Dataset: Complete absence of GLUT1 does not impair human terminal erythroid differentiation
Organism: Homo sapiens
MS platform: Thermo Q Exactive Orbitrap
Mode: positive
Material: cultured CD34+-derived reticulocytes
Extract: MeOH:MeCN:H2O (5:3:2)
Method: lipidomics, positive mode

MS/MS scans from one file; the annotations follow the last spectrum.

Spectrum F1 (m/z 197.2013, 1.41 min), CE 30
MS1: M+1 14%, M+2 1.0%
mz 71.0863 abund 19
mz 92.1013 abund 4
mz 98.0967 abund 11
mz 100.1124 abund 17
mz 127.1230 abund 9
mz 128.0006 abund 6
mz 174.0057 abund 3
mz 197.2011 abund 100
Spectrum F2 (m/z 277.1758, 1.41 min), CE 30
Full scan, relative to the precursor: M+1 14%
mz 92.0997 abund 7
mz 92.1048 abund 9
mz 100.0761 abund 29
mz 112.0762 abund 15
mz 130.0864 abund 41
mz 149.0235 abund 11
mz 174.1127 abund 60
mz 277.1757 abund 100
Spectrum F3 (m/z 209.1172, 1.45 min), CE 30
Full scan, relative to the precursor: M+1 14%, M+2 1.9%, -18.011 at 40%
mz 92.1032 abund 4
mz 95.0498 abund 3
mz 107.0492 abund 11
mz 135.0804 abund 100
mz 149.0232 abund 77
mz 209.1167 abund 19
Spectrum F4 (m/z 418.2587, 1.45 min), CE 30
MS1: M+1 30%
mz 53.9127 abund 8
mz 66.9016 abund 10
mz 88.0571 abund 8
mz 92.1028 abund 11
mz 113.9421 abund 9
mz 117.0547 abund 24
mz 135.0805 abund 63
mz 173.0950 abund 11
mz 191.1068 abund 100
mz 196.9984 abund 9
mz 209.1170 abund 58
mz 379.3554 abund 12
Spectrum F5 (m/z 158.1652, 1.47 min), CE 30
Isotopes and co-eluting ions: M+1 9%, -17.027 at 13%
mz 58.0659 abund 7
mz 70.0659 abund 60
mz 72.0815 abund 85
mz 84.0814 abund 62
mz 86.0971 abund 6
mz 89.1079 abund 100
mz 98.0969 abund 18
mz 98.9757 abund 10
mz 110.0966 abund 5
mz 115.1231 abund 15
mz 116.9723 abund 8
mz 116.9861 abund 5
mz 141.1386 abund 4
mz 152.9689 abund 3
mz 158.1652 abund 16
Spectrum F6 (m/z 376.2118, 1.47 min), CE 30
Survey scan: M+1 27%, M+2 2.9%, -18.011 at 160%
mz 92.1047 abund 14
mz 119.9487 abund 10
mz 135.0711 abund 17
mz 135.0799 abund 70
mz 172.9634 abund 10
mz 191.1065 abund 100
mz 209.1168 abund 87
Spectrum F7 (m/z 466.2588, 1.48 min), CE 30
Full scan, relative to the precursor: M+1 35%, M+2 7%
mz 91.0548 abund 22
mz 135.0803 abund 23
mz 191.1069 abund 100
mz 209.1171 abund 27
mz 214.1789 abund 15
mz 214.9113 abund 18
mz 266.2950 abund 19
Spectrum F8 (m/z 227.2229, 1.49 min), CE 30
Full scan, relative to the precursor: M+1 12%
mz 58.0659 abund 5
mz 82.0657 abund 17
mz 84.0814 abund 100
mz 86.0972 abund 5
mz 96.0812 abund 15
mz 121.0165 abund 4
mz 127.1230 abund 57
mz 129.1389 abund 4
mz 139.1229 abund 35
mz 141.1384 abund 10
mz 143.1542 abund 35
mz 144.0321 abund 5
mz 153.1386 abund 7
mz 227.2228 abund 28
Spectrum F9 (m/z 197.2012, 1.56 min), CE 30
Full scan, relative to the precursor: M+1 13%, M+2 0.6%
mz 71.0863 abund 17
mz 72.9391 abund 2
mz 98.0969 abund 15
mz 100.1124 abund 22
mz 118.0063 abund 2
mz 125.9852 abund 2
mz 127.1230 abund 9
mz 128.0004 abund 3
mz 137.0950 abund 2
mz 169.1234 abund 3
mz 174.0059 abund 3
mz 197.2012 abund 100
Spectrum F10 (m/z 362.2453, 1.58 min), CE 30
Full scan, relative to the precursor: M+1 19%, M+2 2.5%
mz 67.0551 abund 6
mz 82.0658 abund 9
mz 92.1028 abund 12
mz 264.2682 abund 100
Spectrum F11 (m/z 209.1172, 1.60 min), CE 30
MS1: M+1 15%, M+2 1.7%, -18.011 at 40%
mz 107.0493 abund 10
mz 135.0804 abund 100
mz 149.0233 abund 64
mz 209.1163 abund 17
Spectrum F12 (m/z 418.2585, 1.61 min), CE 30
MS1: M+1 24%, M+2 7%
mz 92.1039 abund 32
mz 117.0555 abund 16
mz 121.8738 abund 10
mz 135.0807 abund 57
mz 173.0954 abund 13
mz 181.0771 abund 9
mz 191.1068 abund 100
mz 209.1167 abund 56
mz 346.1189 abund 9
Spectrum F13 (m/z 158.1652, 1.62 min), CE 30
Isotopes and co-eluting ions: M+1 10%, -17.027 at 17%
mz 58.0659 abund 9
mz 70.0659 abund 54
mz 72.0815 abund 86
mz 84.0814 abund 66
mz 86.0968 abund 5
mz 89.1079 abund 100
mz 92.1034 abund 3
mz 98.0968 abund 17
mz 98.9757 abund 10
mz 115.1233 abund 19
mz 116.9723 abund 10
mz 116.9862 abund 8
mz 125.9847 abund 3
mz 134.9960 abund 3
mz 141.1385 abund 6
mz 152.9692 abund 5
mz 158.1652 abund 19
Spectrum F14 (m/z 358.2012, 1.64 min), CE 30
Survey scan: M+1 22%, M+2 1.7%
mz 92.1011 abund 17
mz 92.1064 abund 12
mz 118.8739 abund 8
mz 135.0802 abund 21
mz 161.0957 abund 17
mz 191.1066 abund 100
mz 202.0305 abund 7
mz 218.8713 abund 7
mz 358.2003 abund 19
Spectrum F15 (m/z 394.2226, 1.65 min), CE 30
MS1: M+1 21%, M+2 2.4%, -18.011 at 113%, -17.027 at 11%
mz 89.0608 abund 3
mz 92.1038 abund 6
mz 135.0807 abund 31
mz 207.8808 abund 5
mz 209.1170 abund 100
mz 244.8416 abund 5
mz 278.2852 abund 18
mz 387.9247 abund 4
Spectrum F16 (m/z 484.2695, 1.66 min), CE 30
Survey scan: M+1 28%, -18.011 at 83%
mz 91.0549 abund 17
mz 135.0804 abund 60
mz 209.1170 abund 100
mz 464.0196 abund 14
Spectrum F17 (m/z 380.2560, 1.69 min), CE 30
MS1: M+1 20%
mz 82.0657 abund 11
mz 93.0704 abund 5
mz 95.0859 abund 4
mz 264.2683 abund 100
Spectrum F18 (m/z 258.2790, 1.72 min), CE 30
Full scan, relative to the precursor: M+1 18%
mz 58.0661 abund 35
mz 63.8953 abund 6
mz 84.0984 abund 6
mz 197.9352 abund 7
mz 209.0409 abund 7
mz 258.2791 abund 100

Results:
F1 (197.2013): Ion formula C12H25N2+; adduct and structure open.
Peak formulas, by exact mass: 197.2011 C12H25N2+ (precursor); 127.1230 C7H15N2+ (loss of C5H10); 100.1124 C6H14N+ (loss of C6H11N); 98.0967 C6H12N+ (loss of C6H13N); 71.0863 C5H11+
F2 (277.1758): Tentative composition C12H25N2O5+. Confidence 0.81.
Peak formulas, by exact mass: 277.1757 C12H25N2O5+ (precursor); 174.1127 C8H16NO3+; 149.0235 C8H5O3+; 130.0864 C6H12NO2+; 112.0762 C6H10NO+; 100.0761 C5H10NO+
F3 (209.1172): Ion formula C12H17O3+; adduct and structure open. Possibly formed in the source. Confidence 0.99.
Peak formulas, by exact mass: 209.1167 C12H17O3+ (precursor); 135.0804 C9H11O+ (loss of C3H6O2); 107.0492 C7H7O+
F4 (418.2587): C24H36NO5+; most likely C24H32O5 as [M+NH4]+. No structure assigned. Class: Benzene and substituted derivatives. Confidence 0.97.
Candidates for C24H32O5 [M+NH4]+, with the chance of each: CCCOCC(O)COc1ccc(C(C)(C)c2ccc(OCC3CO3)cc2)cc1 (0.27); CC(C)OCC(O)COc1ccc(C(C)(C)c2ccc(OCC3CO3)cc2)cc1 (in silico) (0.16); other (0.57)
Peak formulas, by exact mass: 209.1170 C12H17O3+; 191.1068 C12H15O2+; 135.0805 C9H11O+; 117.0547 C5H9O3+
F5 (158.1652): C8H20N3+; most likely C8H19N3 as [M+H]+. No structure assigned. Confidence 0.96.
Candidates for C8H19N3 [M+H]+, with the chance of each: NCC=CCNCCCCN (in silico) (0.15); CNCCCNCC=CCN (in silico) (0.03); other (0.82)
Peak formulas, by exact mass: 158.1652 C8H20N3+ (precursor); 115.1231 C6H15N2+ (loss of C2H5N); 98.0969 C6H12N+ (loss of C2H8N2); 89.1079 C4H13N2+ (loss of C4H7N); 86.0971 C5H12N+ (loss of C3H8N2); 84.0814 C5H10N+ (loss of C3H10N2); 72.0815 C4H10N+ (loss of C4H10N2); 70.0659 C4H8N+ (loss of C4H12N2); 58.0659 C3H8N+
F6 (376.2118): Ion formula C21H30NO5+; adduct and structure open. Another ion of the same compound would help confirm this. Confidence 0.98.
Peak formulas, by exact mass: 191.1065 C12H15O2+; 135.0799 C9H11O+
F7 (466.2588): C28H36NO5+; most likely C28H32O5 as [M+NH4]+. No structure assigned.
Candidates for C28H32O5 [M+NH4]+, with the chance of each: CC(C)(c1ccc(OCC(O)COCc2ccccc2)cc1)c1ccc(OCC2CO2)cc1 (in silico) (0.19); other (0.81)
Peak formulas, by exact mass: 209.1171 C12H17O3+; 191.1069 C12H15O2+; 135.0803 C9H11O+; 91.0548 C7H7+
F8 (227.2229): C12H27N4+; most likely C12H26N4 as [M+H]+. No structure assigned. Confidence 0.99.
Candidates for C12H26N4 [M+H]+, with the chance of each: 1,5,9,13-tetrazacyclohexadec-13-ene, C1=NCCCNCCCNCCCNCC1 (0.28); 2-[4-(1,3-diazinan-2-yl)butyl]-1,3-diazinane, C1CNC(CCCCC2NCCCN2)NC1 (0.06); 1,4,8,11-tetrazabicyclo[6.6.2]hexadecane, C1CNCCN2CCCNCCN(C1)CC2 (0.05); 1-[4-(1,3-diazinan-2-yl)butyl]-1,3-diazinane, C1CNC(CCCCN2CCCNC2)NC1 (0.03); other (0.58)
Peak formulas, by exact mass: 227.2228 C12H27N4+ (precursor); 153.1386 C9H17N2+ (loss of C3H10N2); 143.1542 C8H19N2+ (loss of C4H8N2); 141.1384 C8H17N2+ (loss of C4H10N2); 139.1229 C8H15N2+ (loss of C4H12N2); 127.1230 C7H15N2+; 96.0812 C6H10N+; 86.0972 C5H12N+; 84.0814 C5H10N+; 82.0657 C5H8N+; 58.0659 C3H8N+
F9 (197.2012): Ion formula C12H25N2+; adduct and structure open.
Peak formulas, by exact mass: 197.2012 C12H25N2+ (precursor); 127.1230 C7H15N2+ (loss of C5H10); 100.1124 C6H14N+ (loss of C6H11N); 98.0969 C6H12N+ (loss of C6H13N); 71.0863 C5H11+
F10 (362.2453): [M+H-H2O]+ of SPBP 18:1;O2, C18H38NO5P. Confidence 0.95.
Peak formulas, by exact mass: 264.2682 C18H34N+ (loss of H3PO4); 82.0658 C5H8N+; 67.0551 C5H7+
F11 (209.1172): Ion formula C12H17O3+; adduct and structure open. Possibly formed in the source. Confidence 0.99.
Peak formulas, by exact mass: 209.1163 C12H17O3+ (precursor); 135.0804 C9H11O+ (loss of C3H6O2); 107.0493 C7H7O+
F12 (418.2585): Ion formula C24H36NO5+; adduct and structure open. Another ion of the same compound would help confirm this.
Peak formulas, by exact mass: 191.1068 C12H15O2+; 135.0807 C9H11O+; 117.0555 C5H9O3+
F13 (158.1652): C8H20N3+; most likely C8H19N3 as [M+H]+. No structure assigned. Class: Organonitrogen compounds.
Candidates for C8H19N3 [M+H]+, with the chance of each: NCC=CCNCCCCN (in silico) (0.15); CNCCCNCC=CCN (in silico) (0.03); other (0.82)
Peak formulas, by exact mass: 158.1652 C8H20N3+ (precursor); 141.1385 C8H17N2+ (loss of NH3); 115.1233 C6H15N2+ (loss of C2H5N); 98.0968 C6H12N+ (loss of C2H8N2); 89.1079 C4H13N2+ (loss of C4H7N); 86.0968 C5H12N+ (loss of C3H8N2); 84.0814 C5H10N+ (loss of C3H10N2); 72.0815 C4H10N+ (loss of C4H10N2); 70.0659 C4H8N+ (loss of C4H12N2); 58.0659 C3H8N+
F14 (358.2012): Ion formula C21H28NO4+; adduct and structure open. Another ion of the same compound would help confirm this. Confidence 0.98.
Peak formulas, by exact mass: 358.2003 C21H28NO4+ (precursor); 191.1066 C12H15O2+; 161.0957 C11H13O+; 135.0802 C9H11O+
F15 (394.2226): Bisphenol A bis(2,3-dihydroxypropyl) ether, CC(C)(c1ccc(OCC(O)CO)cc1)c1ccc(OCC(O)CO)cc1; C21H28O6, [M+NH4]+. No standard was run.
Candidates for C21H28O6 [M+NH4]+, with the chance of each: Bisphenol A bis(2,3-dihydroxypropyl) ether, CC(C)(c1ccc(OCC(O)CO)cc1)c1ccc(OCC(O)CO)cc1 (0.91); other (0.09)
Peak formulas, by exact mass: 209.1170 C12H17O3+ from *C(C)(C)c1ccc(OCC(O)CO)cc1; 135.0807 C9H11O+
F16 (484.2695): C28H38NO6+; most likely C28H34O6 as [M+NH4]+. No structure assigned. Confidence 0.99.
Candidates for C28H34O6 [M+NH4]+, with the chance of each: CC(C)(c1ccc(OCC(O)CO)cc1)c1ccc(OCC(O)COCc2ccccc2)cc1 (in silico) (0.22); other (0.78)
Peak formulas, by exact mass: 209.1170 C12H17O3+; 135.0804 C9H11O+; 91.0549 C7H7+
F17 (380.2560): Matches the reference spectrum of SPBP 18:1;O2: C18H38NO5P, ion [M+H]+.
Peak formulas, by exact mass: 95.0859 C7H11+; 93.0704 C7H9+; 82.0657 C5H8N+
F18 (258.2790): Ion formula C16H36NO+; adduct and structure open. Confidence 0.97.
Peak formulas, by exact mass: 258.2791 C16H36NO+ (precursor); 58.0661 C3H8N+
